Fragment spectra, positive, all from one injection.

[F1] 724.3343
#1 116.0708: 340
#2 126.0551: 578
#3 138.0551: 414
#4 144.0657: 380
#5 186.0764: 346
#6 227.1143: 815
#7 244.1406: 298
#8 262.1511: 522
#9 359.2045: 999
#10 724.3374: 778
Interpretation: C28H50N7O15+; most likely C28H49N7O15 as [M+H]+. No structure assigned. Eluted at 0.9 min.
Annotated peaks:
724.3374: precursor
359.2045: C14H27N6O5+
262.1511: C9H20N5O4+
244.1406: C9H18N5O3+
227.1143: C9H15N4O3+
186.0764: C8H12NO4+
144.0657: C6H10NO3+
138.0551: C7H8NO2+
126.0551: C6H8NO2+
116.0708: C5H10NO2+

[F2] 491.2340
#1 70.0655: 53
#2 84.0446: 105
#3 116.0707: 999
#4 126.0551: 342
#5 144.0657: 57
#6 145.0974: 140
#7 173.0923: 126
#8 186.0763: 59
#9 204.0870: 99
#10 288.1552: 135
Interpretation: C20H35N4O10+; most likely C20H34N4O10 as [M+H]+. No structure assigned. Likely class: Carboxylic acids and derivatives. Eluted at 1.1 min.
Candidates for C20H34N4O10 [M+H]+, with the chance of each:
CC(=O)NC1C(OC(C)C(N)C(=O)NC(C)C(=O)N2CCCC2C(=O)O)OC(CO)C(O)C1O (in silico) 0.18
other 0.82
Annotated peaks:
288.1552: C12H22N3O5+
204.0870: C8H14NO5+
186.0763: C8H12NO4+
173.0923: C7H13N2O3+
145.0974: C6H13N2O2+
144.0657: C6H10NO3+
126.0551: C6H8NO2+
116.0707: C5H10NO2+
84.0446: C4H6NO+
70.0655: C4H8N+

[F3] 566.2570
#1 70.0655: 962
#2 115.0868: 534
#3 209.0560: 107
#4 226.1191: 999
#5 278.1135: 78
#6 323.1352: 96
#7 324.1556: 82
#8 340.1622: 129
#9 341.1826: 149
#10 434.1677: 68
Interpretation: C24H36N7O9+; most likely C24H35N7O9 as [M+H]+. No structure assigned. Eluted at 3.0 min.
Candidates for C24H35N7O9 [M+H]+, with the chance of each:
NC(=O)CCC(NC(=O)C1CCCN1C(=O)C(CC(N)=O)NC(=O)C1CCC(=O)N1)C(=O)N1CCCC1C(=O)O (in silico) 0.16
other 0.84
Annotated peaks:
434.1677: C19H24N5O7+
341.1826: C15H25N4O5+
340.1622: C14H22N5O5+
324.1556: C15H22N3O5+
278.1135: C13H16N3O4+
226.1191: C10H16N3O3+
209.0560: C9H9N2O4+
115.0868: C5H11N2O+
70.0655: C4H8N+

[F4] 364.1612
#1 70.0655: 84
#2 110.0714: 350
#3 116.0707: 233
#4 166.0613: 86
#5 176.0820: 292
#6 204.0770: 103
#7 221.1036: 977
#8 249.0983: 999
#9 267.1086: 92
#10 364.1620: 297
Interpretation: Level 2: Pglu-his-pro | C16H21N5O5 | [M+H]+ | O=C1CCC(C(=O)NC(Cc2cnc[nH]2)C(=O)N2CCCC2C(=O)O)N1 Regioisomers cannot be ruled out by MS2. Eluted at 1.2 min.
Annotated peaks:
364.1620: precursor
267.1086: C11H15N4O4+
249.0983: C11H13N4O3+
221.1036: C10H13N4O2+ from *C(Cc1cnc[nH]1)NC(=O)C1CCC(=O)N1
204.0770: C10H10N3O2+
176.0820: C9H10N3O+
166.0613: C7H8N3O2+
116.0707: C5H10NO2+
110.0714: C5H8N3+ histidine immonium
70.0655: C4H8N+ pyrrolinium (proline/pyrrolidine immonium)

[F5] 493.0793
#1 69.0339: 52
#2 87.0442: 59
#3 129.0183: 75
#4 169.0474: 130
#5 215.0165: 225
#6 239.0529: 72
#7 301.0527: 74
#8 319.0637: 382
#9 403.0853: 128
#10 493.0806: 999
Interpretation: C16H22NaO16+; most likely C16H22O16 as [M+Na]+. No structure assigned. Likely class: Carboxylic acids and derivatives. Eluted at 1.2 min.
Candidates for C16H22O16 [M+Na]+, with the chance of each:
O=C(O)CC(O)(CC(=O)OCC(O)C(O)COC(=O)CC(O)(CC(=O)O)C(=O)O)C(=O)O (in silico) 0.18
O=C(O)CC(O)(CC(=O)OCC(O)C(CO)OC(=O)CC(O)(CC(=O)O)C(=O)O)C(=O)O (in silico) 0.03
other 0.79
Annotated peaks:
493.0806: precursor
403.0853: C14H20NaO12+
319.0637: C10H16NaO10+
301.0527: C10H14NaO9+
239.0529: C9H12NaO6+
215.0165: C6H8NaO7+
169.0474: C6H10NaO4+
129.0183: C5H5O4+
87.0442: C4H7O2+
69.0339: C4H5O+

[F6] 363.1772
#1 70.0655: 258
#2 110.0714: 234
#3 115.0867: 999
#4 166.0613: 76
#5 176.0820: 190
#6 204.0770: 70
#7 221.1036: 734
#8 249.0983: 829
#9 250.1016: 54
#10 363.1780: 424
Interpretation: Neutral formula C16H22N6O4 ([M+H]+); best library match Thyrotropin releasing hormone, SMILES N=C(O)C1CCCN1C(=O)C(Cc1cnc[nH]1)N=C(O)C1CCC(O)=N1. Regioisomers cannot be ruled out by MS2. Compound class: Organic acids and derivatives / Carboxylic acids and derivatives. Eluted at 1.1 min.
Annotated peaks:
363.1780: precursor
249.0983: C11H13N4O3+ from *C(=O)C(Cc1cnc[nH]1)N=C(O)C1CCC(O)=N1
221.1036: C10H13N4O2+ from *C(Cc1cnc[nH]1)N=C(O)C1CCC(O)=N1
204.0770: C10H10N3O2+
176.0820: C9H10N3O+
166.0613: C7H8N3O2+
115.0867: C5H11N2O+ from *N1CCCC1C(=N)O
110.0714: C5H8N3+ histidine immonium
70.0655: C4H8N+ pyrrolinium (proline/pyrrolidine immonium)

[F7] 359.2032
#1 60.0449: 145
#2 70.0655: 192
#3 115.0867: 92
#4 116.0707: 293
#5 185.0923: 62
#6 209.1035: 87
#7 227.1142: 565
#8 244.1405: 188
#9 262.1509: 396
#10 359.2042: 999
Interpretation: C14H27N6O5+; most likely C14H26N6O5 as [M+H]+. No structure assigned. Likely class: Polypeptides. Eluted at 0.9 min.
Candidates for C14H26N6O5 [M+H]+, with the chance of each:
Ser-Arg-Pro, NC(N)=NCCCC(NC(=O)C(N)CO)C(=O)N1CCCC1C(=O)O 0.48
other 0.52
Annotated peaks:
359.2042: precursor
262.1509: C9H20N5O4+
244.1405: C9H18N5O3+
227.1142: C9H15N4O3+
209.1035: C9H13N4O2+
185.0923: C8H13N2O3+
116.0707: C5H10NO2+
115.0867: C5H11N2O+
70.0655: C4H8N+
60.0449: C2H6NO+

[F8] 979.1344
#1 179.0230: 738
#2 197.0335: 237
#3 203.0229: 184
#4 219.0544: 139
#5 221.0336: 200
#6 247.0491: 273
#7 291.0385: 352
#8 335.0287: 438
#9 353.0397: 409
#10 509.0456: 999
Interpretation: Not annotated. Eluted at 1.3 min.

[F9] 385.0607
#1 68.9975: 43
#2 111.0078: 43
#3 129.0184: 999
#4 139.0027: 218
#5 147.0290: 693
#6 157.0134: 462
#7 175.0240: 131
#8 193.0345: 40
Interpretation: Ion formula C12H17O14+; adduct and structure open. Likely class: Carboxylic acids and derivatives. Eluted at 1.0 min.
Annotated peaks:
193.0345: C6H9O7+
175.0240: C6H7O6+
157.0134: C6H5O5+
147.0290: C5H7O5+
129.0184: C5H5O4+
111.0078: C5H3O3+
68.9975: C3HO2+

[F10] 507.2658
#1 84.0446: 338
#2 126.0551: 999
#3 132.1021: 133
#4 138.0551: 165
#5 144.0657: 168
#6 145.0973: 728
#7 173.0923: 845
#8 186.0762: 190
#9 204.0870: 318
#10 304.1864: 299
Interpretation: C21H39N4O10+; most likely C21H38N4O10 as [M+H]+. No structure assigned. Eluted at 2.6 min.
Annotated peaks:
304.1864: C13H26N3O5+
204.0870: C8H14NO5+
186.0762: C8H12NO4+
173.0923: C7H13N2O3+
145.0973: C6H13N2O2+
144.0657: C6H10NO3+
138.0551: C7H8NO2+
132.1021: C6H14NO2+
126.0551: C6H8NO2+
84.0446: C4H6NO+

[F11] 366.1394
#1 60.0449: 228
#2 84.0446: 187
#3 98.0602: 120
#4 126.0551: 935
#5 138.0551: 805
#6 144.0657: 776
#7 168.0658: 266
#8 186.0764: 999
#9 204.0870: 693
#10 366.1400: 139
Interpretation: Ion formula C14H24NO10+; adduct and structure open. Eluted at 2.3 min.
Annotated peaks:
366.1400: precursor
204.0870: C8H14NO5+
186.0764: C8H12NO4+
168.0658: C8H10NO3+
144.0657: C6H10NO3+
138.0551: C7H8NO2+
126.0551: C6H8NO2+
98.0602: C5H8NO+
84.0446: C4H6NO+
60.0449: C2H6NO+

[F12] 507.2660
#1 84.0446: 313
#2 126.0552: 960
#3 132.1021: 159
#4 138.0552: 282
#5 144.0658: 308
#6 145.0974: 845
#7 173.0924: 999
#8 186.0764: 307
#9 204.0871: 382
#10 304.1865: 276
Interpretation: C21H39N4O10+; most likely C21H38N4O10 as [M+H]+. No structure assigned. Eluted at 2.2 min.
Annotated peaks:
304.1865: C13H26N3O5+
204.0871: C8H14NO5+
186.0764: C8H12NO4+
173.0924: C7H13N2O3+
145.0974: C6H13N2O2+
144.0658: C6H10NO3+
138.0552: C7H8NO2+
132.1021: C6H14NO2+
126.0552: C6H8NO2+
84.0446: C4H6NO+

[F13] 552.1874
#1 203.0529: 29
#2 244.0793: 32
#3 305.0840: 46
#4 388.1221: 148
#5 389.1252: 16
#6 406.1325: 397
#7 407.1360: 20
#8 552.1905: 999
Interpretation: [M+Na]+, C20H35NO15, OCC1OC(O)C(NC(C)=O)C(O)C1OC1OC(CO)C(O)C(O)C1OC1OC(C)C(O)C(O)C1O, Glycan H-Trisaccharide [level 2] Could also be Glycan Le-X Trisaccharide (CC(=O)NC1C(O)OC(CO)C(OC2OC(CO)C(O)C(O)C2O)C1OC1OC(C)C(O)C(O)C1O). Eluted at 0.9 min.
Annotated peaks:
552.1905: precursor
406.1325: C14H25NNaO11+
388.1221: C14H23NNaO10+
305.0840: C10H18NaO9+
244.0793: C8H15NNaO6+
203.0529: C6H12NaO6+

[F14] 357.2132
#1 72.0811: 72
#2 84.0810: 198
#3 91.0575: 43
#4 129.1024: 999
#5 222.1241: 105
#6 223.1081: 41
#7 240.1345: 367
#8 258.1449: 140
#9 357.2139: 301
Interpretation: Ion formula C16H29N4O5+; adduct and structure open. Eluted at 2.5 min.
Candidates, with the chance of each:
Glu-Lys-Val, CC(C)C(NC(=O)C(CCCCN)NC(=O)C(N)CCC(=O)O)C(=O)O as [M+H-H2O]+ 0.17
CC(C)C(NC(=O)C(CCCCN)NC(=O)C1CCC(=O)N1)C(=O)O as [M+H]+ (in silico) 0.11
other 0.72
Annotated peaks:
357.2139: precursor
258.1449: C11H20N3O4+
240.1345: C11H18N3O3+
223.1081: C11H15N2O3+
222.1241: C11H16N3O2+
129.1024: C6H13N2O+
84.0810: C5H10N+
72.0811: C4H10N+

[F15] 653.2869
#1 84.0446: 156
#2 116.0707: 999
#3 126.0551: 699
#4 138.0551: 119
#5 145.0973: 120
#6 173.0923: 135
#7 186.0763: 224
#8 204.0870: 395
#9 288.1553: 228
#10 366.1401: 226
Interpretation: C26H45N4O15+; most likely C26H44N4O15 as [M+H]+. No structure assigned. Likely class: Polypeptides. Eluted at 1.1 min.
Candidates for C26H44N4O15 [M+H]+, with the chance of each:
CC(=O)NC1C(OC(C)C(N)C(=O)NC(C)C(=O)N2CCCC2C(=O)O)OC(CO)C(O)C1OC1OC(CO)C(O)C(O)C1O (in silico) 0.18
other 0.82
Annotated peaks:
366.1401: C14H24NO10+
288.1553: C12H22N3O5+
204.0870: C8H14NO5+
186.0763: C8H12NO4+
173.0923: C7H13N2O3+
145.0973: C6H13N2O2+
138.0551: C7H8NO2+
126.0551: C6H8NO2+
116.0707: C5H10NO2+
84.0446: C4H6NO+

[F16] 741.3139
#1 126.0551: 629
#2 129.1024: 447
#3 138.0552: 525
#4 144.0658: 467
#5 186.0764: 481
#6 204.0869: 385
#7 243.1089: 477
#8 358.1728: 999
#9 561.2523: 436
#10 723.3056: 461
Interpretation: C37H46FN4O11+ fits the precursor and fragments; [M+H]+ of C37H45FN4O11. Structure not assigned. Eluted at 1.1 min.
Annotated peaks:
723.3056: C37H44FN4O10+
561.2523: C31H34FN4O5+
358.1728: C23H21FN3+
243.1089: C9H15N4O4+
204.0869: C8H14NO5+
186.0764: C8H12NO4+
144.0658: C6H10NO3+
138.0552: C7H8NO2+
129.1024: C6H13N2O+
126.0551: C6H8NO2+

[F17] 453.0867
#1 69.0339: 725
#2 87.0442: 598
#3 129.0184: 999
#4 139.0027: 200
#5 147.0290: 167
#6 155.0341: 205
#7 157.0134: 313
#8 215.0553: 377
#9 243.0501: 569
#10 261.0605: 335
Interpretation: Ion formula probably C16H21O15+. Eluted at 1.4 min.
Annotated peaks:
261.0605: C10H13O8+
243.0501: C10H11O7+
215.0553: C9H11O6+
157.0134: C6H5O5+
155.0341: C7H7O4+
147.0290: C5H7O5+
129.0184: C5H5O4+
87.0442: C4H7O2+
69.0339: C4H5O+

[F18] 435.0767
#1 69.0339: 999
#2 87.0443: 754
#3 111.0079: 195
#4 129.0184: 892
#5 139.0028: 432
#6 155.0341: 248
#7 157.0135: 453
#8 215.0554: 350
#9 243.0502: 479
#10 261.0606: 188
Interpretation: Ion formula probably C16H19O14+. Likely class: Carboxylic acids and derivatives. Eluted at 1.3 min.
Annotated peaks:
261.0606: C10H13O8+
243.0502: C10H11O7+
215.0554: C9H11O6+
157.0135: C6H5O5+
155.0341: C7H7O4+
129.0184: C5H5O4+
111.0079: C5H3O3+
87.0443: C4H7O2+
69.0339: C4H5O+

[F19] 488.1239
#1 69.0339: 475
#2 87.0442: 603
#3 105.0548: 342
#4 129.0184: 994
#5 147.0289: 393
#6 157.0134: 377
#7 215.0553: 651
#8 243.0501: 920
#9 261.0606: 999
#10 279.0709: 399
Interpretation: Ion formula C16H26NO16+; adduct and structure open. Likely class: Carboxylic acids and derivatives. Eluted at 1.4 min.
Annotated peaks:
279.0709: C10H15O9+
261.0606: C10H13O8+
243.0501: C10H11O7+
215.0553: C9H11O6+
157.0134: C6H5O5+
147.0289: C5H7O5+
129.0184: C5H5O4+
105.0548: C4H9O3+
87.0442: C4H7O2+
69.0339: C4H5O+

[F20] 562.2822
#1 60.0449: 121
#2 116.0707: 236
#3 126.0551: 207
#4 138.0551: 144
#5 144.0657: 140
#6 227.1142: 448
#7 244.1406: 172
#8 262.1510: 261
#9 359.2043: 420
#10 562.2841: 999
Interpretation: C22H40N7O10+; most likely C22H39N7O10 as [M+H]+. No structure assigned. Eluted at 1.0 min.
Candidates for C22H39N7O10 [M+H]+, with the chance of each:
CC(=O)NC1C(OCC(N)C(=O)NC(CCCNC(=N)N)C(=O)N2CCCC2C(=O)O)OC(CO)C(O)C1O (in silico) 0.18
other 0.82
Annotated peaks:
562.2841: precursor
359.2043: C14H27N6O5+
262.1510: C9H20N5O4+
244.1406: C9H18N5O3+
227.1142: C9H15N4O3+
144.0657: C6H10NO3+
138.0551: C7H8NO2+
126.0551: C6H8NO2+
116.0707: C5H10NO2+
60.0449: C2H6NO+

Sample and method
Organism or sample type: Micrurus nigrocinctus
Mass spectrometer: Q Exactive
Preparation in this study: Venom analysed by top-down LC-MS/MS on a Q Exactive, either native or after disulfide reduction.
Study design: Top-down proteomics of venoms from five coral snake (Micrurus) species. Each venom was analysed in native and reduced form, in duplicate, to compare species and the effect of disulfide reduction.
Treatment: native (no reduction)
Material: venom
Title: Micrurus Top-down Venom Proteomics
